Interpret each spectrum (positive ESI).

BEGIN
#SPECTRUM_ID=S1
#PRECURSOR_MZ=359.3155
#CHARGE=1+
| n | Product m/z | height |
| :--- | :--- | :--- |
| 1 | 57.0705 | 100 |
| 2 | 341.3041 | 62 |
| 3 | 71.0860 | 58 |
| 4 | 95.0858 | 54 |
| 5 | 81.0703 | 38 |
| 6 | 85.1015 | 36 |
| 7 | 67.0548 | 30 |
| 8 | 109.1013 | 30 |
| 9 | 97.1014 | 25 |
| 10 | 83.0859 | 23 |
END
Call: Main product ions: 341.3041 C21H41O3+, 95.0858 C7H11+, 85.1015 C6H13+, 81.0703 C6H9+, 71.0860 C5H11+, 57.0705 C4H9+. Ion C21H43O4+, likely [M+H]+ of C21H42O4; structure open. Likely class: Glycerolipids. RT = 0.0 min

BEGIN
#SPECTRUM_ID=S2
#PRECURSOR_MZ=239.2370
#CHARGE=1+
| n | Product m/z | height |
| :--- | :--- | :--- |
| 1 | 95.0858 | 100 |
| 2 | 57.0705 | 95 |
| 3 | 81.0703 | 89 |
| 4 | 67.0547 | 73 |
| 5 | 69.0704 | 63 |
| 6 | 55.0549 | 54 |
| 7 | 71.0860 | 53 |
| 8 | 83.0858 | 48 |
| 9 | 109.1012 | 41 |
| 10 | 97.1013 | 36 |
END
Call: The ion is C16H31O+. RT = 0.0 min

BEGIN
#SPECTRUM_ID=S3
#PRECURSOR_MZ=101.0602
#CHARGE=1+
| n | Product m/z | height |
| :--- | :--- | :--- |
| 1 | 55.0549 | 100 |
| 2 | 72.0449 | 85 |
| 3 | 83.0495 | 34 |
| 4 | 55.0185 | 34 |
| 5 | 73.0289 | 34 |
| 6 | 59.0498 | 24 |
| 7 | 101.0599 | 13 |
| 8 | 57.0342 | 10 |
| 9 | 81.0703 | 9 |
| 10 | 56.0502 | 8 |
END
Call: Assigned ions: 83.0495 C5H7O+, 73.0289 C3H5O2+, 59.0498 C3H7O+, 57.0342 C3H5O+, 55.0549 C4H7+, 55.0185 C3H3O+. Ion C5H9O2+, likely [M+H]+ of C5H8O2; structure open. RT = 0.1 min.
Structure candidates for C5H8O2 [M+H]+, most likely first: 13% 5-valerolactone, O=C1CCCCO1; 6% 2(3H)-Furanone, dihydro-3-methyl-, (R)-, CC1CCOC1=O; 4% Gamma-Valerolactone, CC1CCC(=O)O1; 77% other

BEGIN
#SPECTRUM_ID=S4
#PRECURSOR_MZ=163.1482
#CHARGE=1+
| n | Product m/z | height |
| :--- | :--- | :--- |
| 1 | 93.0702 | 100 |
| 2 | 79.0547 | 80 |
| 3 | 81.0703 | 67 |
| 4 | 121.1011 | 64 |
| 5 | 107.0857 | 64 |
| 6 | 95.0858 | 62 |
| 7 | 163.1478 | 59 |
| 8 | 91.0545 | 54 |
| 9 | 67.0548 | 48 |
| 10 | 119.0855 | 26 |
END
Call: Peaks explained: 93.0702 C7H9+, 81.0703 C6H9+, 79.0547 C6H7+. The ion is C12H19+. RT = 0.1 min

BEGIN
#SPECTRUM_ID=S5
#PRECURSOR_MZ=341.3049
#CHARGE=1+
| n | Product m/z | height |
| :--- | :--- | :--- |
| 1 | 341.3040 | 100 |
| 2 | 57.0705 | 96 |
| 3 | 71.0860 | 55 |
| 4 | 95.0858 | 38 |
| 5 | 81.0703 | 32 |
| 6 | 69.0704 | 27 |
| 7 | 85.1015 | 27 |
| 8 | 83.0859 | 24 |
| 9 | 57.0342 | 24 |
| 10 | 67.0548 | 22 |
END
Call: The ion is C21H41O3+. Likely class: Glycerolipids. RT = 0.1 min

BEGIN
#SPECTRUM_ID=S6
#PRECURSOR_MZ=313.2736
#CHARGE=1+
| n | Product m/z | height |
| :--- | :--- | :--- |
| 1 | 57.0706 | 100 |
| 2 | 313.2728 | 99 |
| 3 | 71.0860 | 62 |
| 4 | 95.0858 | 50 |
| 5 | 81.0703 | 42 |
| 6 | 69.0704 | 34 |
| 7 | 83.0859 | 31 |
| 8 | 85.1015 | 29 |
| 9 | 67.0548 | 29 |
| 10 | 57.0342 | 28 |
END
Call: Fragment formulas: 95.0858 C7H11+, 81.0703 C6H9+, 71.0860 C5H11+, 57.0706 C4H9+. The ion is C19H37O3+. Likely class: Glycerolipids. RT = 0.1 min

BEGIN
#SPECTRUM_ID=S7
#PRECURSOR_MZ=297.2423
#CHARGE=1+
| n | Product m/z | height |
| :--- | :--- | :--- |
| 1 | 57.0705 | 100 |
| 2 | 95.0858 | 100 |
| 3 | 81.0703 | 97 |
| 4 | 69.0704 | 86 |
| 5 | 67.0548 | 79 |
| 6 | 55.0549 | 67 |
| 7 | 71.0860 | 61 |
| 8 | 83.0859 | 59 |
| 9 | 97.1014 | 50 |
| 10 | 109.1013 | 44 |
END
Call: The ion is C18H33O3+. RT = 0.1 min

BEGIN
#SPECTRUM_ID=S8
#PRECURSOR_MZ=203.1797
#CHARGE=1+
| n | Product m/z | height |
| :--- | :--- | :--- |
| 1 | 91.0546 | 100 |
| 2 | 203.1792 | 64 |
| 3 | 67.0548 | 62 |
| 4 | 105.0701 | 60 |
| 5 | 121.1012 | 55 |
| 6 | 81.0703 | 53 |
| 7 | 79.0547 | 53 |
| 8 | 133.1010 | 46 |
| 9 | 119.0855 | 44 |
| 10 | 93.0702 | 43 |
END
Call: Assigned ions: 91.0546 C7H7+, 67.0548 C5H7+. The ion is C15H23+. RT = 0.1 min

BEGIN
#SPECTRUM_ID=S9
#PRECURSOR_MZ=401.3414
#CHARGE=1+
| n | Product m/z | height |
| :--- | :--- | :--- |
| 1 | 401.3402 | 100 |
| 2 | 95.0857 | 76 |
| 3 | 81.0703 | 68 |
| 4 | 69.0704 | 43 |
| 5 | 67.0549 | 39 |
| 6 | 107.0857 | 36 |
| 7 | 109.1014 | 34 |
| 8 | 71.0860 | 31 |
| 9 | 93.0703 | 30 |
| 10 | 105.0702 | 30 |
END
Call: Main product ions: 95.0857 C7H11+, 81.0703 C6H9+, 69.0704 C5H9+, 67.0549 C5H7+. The ion is C27H45O2+. Likely class: Steroids and steroid derivatives. RT = 0.1 min

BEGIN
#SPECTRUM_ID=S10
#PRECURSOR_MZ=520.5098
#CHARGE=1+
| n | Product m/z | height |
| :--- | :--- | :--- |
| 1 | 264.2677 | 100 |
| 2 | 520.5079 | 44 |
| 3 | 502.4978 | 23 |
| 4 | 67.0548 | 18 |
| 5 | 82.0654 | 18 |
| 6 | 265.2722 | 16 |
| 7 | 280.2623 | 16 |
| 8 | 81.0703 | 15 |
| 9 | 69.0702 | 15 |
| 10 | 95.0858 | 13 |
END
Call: Fragment formulas: 502.4978 C34H64NO+, 82.0654 C5H8N+, 67.0548 C5H7+. Level 3: Cer 18:1;O2/16:0 | C34H67NO3 | [M+H-H2O]+. RT = 0.1 min

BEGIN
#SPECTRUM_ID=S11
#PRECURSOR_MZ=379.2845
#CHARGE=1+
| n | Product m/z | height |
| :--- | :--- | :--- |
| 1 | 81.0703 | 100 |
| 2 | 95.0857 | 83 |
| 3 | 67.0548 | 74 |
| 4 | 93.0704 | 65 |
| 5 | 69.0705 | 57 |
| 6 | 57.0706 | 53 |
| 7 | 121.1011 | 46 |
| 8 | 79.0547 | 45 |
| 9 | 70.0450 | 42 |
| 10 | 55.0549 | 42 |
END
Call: Peaks explained: 95.0857 C7H11+, 81.0703 C6H9+, 67.0548 C5H7+. The ion is C23H39O4+. RT = 0.1 min

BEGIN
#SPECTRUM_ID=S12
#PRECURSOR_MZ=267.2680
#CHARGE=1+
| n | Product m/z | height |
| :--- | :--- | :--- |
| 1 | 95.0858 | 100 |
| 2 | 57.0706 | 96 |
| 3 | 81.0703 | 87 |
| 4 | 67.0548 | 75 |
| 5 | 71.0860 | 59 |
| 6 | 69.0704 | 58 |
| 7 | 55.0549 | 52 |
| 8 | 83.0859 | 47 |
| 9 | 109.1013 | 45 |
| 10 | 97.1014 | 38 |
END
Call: Fragment formulas: 95.0858 C7H11+, 81.0703 C6H9+, 57.0706 C4H9+. The ion is C18H35O+. Likely class: Fatty Acyls. RT = 0.1 min

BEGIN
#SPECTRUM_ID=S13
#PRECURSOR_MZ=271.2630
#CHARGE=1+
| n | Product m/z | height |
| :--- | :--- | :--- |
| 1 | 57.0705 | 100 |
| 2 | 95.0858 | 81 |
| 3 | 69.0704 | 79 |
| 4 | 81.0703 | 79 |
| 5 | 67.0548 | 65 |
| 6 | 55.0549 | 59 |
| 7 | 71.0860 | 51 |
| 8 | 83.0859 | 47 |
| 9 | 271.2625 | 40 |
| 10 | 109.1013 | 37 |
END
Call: Ion C17H35O2+, likely [M+H]+ of C17H34O2; structure open. Likely class: Fatty Acyls. RT = 0.1 min.
Structure candidates for C17H34O2 [M+H]+, most likely first: 18% Methyl hexadecanoate, CCCCCCCCCCCCCCCC(=O)OC; 82% other

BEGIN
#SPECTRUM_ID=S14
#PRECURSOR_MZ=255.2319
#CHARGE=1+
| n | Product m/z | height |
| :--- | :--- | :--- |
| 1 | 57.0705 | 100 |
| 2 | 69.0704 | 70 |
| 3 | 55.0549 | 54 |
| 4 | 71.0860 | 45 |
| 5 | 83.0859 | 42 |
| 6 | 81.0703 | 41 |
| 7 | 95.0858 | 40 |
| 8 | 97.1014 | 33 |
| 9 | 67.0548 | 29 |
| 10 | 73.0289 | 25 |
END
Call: Peaks explained: 83.0859 C6H11+, 81.0703 C6H9+, 71.0860 C5H11+, 69.0704 C5H9+, 57.0705 C4H9+, 55.0549 C4H7+. The ion is C16H31O2+. Likely class: Fatty Acyls. RT = 0.1 min

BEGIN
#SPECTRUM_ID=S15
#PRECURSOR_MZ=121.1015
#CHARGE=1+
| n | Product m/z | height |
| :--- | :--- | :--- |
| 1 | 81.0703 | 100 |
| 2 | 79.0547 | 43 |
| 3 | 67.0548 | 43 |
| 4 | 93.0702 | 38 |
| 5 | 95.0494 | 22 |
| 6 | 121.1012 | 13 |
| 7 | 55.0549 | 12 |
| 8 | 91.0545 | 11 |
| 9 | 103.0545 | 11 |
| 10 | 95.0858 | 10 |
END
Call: Fragments: 81.0703 C6H9+, 79.0547 C6H7+. The ion is C9H13+. RT = 0.1 min

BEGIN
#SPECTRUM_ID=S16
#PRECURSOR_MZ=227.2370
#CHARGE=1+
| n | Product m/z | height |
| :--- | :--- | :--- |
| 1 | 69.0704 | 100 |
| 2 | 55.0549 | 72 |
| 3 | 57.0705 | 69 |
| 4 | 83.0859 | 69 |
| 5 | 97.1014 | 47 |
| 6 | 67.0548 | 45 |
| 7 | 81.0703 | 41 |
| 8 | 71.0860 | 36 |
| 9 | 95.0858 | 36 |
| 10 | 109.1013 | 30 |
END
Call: Fragment formulas: 69.0704 C5H9+, 57.0705 C4H9+, 55.0549 C4H7+. Ion C15H31O+, likely [M+H]+ of C15H30O; structure open. RT = 0.1 min

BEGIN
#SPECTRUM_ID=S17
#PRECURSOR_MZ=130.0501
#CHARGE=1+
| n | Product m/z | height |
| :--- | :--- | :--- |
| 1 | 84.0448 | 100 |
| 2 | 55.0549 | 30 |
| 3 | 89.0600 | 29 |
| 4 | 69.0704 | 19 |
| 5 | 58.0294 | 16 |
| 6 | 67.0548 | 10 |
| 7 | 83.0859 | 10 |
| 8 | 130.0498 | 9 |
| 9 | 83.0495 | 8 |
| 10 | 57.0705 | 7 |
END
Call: Main product ions: 84.0448 C4H6NO+, 58.0294 C2H4NO+, 55.0549 C4H7+. The ion is C5H8NO3+. RT = 0.2 min

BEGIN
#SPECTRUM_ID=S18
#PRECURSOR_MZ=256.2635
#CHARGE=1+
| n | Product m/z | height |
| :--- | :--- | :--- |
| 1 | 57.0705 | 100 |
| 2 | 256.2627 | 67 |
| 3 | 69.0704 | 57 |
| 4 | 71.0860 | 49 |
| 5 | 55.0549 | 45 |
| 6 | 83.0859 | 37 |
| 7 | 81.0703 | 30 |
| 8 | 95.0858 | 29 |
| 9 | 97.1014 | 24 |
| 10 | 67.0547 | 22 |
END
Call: Main product ions: 71.0860 C5H11+, 69.0704 C5H9+, 57.0705 C4H9+, 55.0549 C4H7+. Ion C16H34NO+, likely [M+H]+ of C16H33NO; structure open. RT = 0.2 min.
Structure candidates for C16H33NO [M+H]+, most likely first: 15% Palmitamide, CCCCCCCCCCCCCCCC(N)=O; 85% other

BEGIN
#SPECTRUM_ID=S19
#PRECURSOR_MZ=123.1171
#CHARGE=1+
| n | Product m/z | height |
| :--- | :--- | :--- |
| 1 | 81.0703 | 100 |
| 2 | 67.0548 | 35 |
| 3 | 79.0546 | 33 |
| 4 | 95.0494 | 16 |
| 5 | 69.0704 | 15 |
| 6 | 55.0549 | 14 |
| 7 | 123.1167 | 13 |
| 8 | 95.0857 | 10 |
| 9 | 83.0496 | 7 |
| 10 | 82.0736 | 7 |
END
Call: Peaks explained: 95.0857 C7H11+, 81.0703 C6H9+, 79.0546 C6H7+, 69.0704 C5H9+, 67.0548 C5H7+, 55.0549 C4H7+. The ion is C9H15+. RT = 0.2 min

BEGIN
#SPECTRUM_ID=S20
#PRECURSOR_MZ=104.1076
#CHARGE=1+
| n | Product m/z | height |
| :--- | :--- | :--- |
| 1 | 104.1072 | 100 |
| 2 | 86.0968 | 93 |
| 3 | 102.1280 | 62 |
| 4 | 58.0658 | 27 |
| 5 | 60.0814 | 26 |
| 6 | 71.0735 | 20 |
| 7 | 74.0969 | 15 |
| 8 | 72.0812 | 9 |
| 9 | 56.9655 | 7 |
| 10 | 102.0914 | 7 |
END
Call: Peaks explained: 86.0968 C5H12N+, 60.0814 C3H10N+, 58.0658 C3H8N+. The ion is C5H14NO+. RT = 0.2 min

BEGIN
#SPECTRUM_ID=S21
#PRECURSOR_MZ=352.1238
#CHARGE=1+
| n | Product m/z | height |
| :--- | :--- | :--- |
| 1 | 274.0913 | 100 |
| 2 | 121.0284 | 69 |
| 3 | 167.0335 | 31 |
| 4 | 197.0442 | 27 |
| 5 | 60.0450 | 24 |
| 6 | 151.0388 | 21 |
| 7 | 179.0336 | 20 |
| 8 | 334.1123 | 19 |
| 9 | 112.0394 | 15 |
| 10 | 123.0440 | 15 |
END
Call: Fragment formulas: 274.0913 C11H16NO7+, 167.0335 C8H7O4+, 121.0284 C7H5O2+, 60.0450 C2H6NO+. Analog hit: Aceneuramic acid | CC(=O)NC(C(O)CC(=O)C(=O)O)C(O)C(O)C(O)CO | [M+H]+ | delta +42.0106 | +C2H2O. Likely C13H21NO10, observed as [M+H]+. Likely change: an acetyl group added. RT = 0.3 min

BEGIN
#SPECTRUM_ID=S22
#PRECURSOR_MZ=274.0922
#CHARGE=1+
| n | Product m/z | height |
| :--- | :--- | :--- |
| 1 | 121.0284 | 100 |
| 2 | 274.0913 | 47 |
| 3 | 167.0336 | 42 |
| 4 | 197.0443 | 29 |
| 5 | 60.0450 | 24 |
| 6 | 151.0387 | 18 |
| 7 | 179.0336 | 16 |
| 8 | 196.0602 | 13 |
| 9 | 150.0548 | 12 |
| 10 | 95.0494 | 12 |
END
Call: Fragments: 197.0443 C9H9O5+, 167.0336 C8H7O4+, 121.0284 C7H5O2+, 60.0450 C2H6NO+. The ion is C11H16NO7+. Likely class: Organooxygen compounds. May be an in-source fragment of S21. RT = 0.3 min

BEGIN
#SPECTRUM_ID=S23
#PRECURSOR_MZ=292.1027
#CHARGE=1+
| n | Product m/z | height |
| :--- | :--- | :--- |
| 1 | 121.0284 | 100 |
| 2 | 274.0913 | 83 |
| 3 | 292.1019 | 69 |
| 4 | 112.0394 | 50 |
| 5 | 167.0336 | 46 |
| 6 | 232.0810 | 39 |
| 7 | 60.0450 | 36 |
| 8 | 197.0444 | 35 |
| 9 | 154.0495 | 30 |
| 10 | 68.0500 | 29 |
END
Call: Fragment formulas: 274.0913 C11H16NO7+, 121.0284 C7H5O2+. The ion is C11H18NO8+. Likely class: Organooxygen compounds. RT = 0.3 min

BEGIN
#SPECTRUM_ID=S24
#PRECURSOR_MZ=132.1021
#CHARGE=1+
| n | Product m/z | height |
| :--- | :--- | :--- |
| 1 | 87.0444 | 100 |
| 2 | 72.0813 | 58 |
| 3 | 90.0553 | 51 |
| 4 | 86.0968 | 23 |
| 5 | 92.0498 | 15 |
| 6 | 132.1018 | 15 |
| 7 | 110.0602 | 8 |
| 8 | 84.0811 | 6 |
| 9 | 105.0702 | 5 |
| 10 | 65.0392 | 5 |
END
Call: Fragments: 90.0553 C3H8NO2+, 87.0444 C4H7O2+, 86.0968 C5H12N+, 72.0813 C4H10N+. Ion C6H14NO2+, likely [M+H]+ of C6H13NO2; structure open. RT = 0.4 min

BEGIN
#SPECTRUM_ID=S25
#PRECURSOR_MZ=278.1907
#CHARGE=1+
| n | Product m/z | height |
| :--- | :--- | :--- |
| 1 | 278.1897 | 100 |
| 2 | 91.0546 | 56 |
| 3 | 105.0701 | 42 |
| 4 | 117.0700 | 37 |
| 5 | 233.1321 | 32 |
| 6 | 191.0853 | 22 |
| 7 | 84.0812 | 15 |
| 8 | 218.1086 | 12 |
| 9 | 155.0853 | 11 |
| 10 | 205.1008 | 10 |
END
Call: [M+H]+ of Amitriptyline (C20H23N); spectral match. CN(C)CCC=C1c2ccccc2CCc2ccccc21. (Dibenzocycloheptenes). RT = 0.7 min

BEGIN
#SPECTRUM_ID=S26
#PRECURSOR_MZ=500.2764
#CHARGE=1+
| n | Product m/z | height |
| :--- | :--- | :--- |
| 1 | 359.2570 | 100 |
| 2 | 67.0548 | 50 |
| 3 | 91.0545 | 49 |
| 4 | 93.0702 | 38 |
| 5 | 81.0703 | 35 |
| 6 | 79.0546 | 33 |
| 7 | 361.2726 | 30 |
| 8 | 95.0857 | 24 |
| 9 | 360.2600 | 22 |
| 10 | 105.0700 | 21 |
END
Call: Lipid: LPE 20:5 (C25H42NO7P, [M+H]+). RT = 0.8 min

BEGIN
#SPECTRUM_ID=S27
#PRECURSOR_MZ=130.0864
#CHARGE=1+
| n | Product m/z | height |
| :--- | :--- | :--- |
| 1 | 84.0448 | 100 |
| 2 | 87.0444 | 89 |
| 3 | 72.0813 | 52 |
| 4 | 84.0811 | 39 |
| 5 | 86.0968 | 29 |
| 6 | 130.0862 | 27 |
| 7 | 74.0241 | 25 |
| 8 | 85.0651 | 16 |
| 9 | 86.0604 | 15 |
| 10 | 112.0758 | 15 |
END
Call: Ion C6H12NO2+, likely [M+H]+ of C6H11NO2; structure open. RT = 0.9 min

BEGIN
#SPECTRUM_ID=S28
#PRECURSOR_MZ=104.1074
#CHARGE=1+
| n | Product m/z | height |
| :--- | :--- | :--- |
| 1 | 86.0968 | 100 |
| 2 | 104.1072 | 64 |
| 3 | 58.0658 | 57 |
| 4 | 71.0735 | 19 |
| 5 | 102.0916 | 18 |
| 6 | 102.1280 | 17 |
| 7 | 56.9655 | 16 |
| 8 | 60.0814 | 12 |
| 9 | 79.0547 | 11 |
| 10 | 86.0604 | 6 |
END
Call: Fragment formulas: 86.0968 C5H12N+, 58.0658 C3H8N+. The ion is C5H14NO+. RT = 0.9 min

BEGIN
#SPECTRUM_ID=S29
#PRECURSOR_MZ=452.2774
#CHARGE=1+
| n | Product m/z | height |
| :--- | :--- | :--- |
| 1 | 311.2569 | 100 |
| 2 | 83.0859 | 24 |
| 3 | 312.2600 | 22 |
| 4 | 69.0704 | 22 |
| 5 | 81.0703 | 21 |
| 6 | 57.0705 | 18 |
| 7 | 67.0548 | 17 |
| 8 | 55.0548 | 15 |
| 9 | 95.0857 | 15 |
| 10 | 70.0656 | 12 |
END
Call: Main product ions: 83.0859 C6H11+, 81.0703 C6H9+, 69.0704 C5H9+, 57.0705 C4H9+. Fragments are those of a lysophosphatidylethanolamine. Mass fits LPE 16:1, C21H42NO7P, as [M+H]+. The chain is known only by its carbons and double bonds. RT = 0.9 min

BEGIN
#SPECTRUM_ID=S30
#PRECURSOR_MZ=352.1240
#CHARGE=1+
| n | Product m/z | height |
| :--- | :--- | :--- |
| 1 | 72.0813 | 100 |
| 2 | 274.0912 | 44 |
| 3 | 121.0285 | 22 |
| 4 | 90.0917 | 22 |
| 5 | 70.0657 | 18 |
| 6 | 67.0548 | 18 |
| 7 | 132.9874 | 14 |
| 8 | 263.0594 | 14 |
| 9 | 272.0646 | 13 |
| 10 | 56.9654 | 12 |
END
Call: Fragment formulas: 121.0285 C7H5O2+, 90.0917 C4H12NO+, 72.0813 C4H10N+. Ion C13H22NO10+, likely [M+H]+ of C13H21NO10; structure open. RT = 1.1 min.
Structure candidates for C13H21NO10 [M+H]+, most likely first: 12% N-Acetyl-9-O-acetylneuraminic acid, CC(=O)NC1C(O)CC(O)(C(=O)O)OC1C(O)C(O)COC(C)=O; 10% CC(=O)NC1C(OC(C)=O)CC(O)(C(=O)O)OC1C(O)C(O)CO; 4% 7-O-Acetyl-N-acetylneuraminic acid, CC(=O)NC1C(O)CC(O)(C(=O)O)OC1C(OC(C)=O)C(O)CO; 3% CC(=O)NC1C(O)CC(OC(C)=O)(C(=O)O)OC1C(O)C(O)CO; 71% other

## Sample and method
MS platform: Q Exactive Plus
Sample: run type: standard; method: C8 reverse phase, positive mode ddMS2, Q Exactive Plus
Title: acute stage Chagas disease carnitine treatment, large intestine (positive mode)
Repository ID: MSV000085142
